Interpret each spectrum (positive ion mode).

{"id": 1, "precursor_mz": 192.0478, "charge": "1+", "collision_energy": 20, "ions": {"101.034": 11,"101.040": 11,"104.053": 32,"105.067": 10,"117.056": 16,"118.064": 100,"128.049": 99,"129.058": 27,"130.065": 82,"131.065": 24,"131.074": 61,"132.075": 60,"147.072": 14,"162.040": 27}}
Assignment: Ion formula probably C10H10NOS+. Retention 0.8 min.
Fragment ions: 118.064: C8H8N+ (loss of C2H2OS) | 128.049: C9H6N+ (loss of CH4OS) | 130.065: C9H8N+ (loss of CH2OS)

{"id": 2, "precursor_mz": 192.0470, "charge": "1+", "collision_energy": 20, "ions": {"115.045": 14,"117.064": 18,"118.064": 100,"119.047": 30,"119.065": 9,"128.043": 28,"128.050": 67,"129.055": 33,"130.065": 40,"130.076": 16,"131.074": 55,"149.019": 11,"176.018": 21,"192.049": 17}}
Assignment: Ion formula probably C10H10NOS+. Retention 0.8 min.
Fragment ions: 118.064: C8H8N+ (loss of C2H2OS) | 119.047: C8H7O+ (loss of C2H3NS) | 128.050: C9H6N+ (loss of CH4OS) | 130.065: C9H8N+ (loss of CH2OS) | 176.018: C9H6NOS+ (loss of CH4) | 192.049: C10H10NOS+ (precursor)

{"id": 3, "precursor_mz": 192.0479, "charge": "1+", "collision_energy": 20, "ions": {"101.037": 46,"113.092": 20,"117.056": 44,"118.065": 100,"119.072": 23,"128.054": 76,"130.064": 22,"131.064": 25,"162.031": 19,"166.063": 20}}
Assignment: Ion formula probably C10H10NOS+. Retention 0.8 min.
Fragment ions: 101.037: C8H5+ (loss of C2H5NOS) | 118.065: C8H8N+ (loss of C2H2OS) | 130.064: C9H8N+ (loss of CH2OS)

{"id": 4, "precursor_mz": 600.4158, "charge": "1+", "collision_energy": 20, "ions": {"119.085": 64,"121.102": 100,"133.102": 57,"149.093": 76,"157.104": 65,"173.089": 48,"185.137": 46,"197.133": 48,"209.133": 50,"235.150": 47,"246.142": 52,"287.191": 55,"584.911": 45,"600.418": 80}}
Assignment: Ion C33H52F2N7O+; neutral C33H51F2N7O, RDBE 11; structure open. Retention 2.6 min.
Fragment ions: 157.104: C9H14FO+ | 173.089: C8H11F2N2+ | 600.418: C33H52F2N7O+ (precursor)

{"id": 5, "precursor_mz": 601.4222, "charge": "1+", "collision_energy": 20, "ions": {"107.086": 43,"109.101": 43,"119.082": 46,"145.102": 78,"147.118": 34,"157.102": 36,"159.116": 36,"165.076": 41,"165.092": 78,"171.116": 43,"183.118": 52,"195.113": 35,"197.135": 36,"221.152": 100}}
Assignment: Composition C40H57O4+; not identified further. Likely class: Prenol lipids. Retention 2.7 min.
Fragment ions: 107.086: C8H11+ | 109.101: C8H13+ | 145.102: C11H13+ | 147.118: C11H15+ | 157.102: C12H13+ | 159.116: C12H15+ | 165.092: C10H13O2+ | 171.116: C13H15+ | 183.118: C14H15+ | 221.152: C14H21O2+

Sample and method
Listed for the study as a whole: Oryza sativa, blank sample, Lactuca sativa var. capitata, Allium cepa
MS platform: Waters Xevo G2 Q-Tof
This injection: tissue: leaf, stem; organism: Eutrema japonicum
Study: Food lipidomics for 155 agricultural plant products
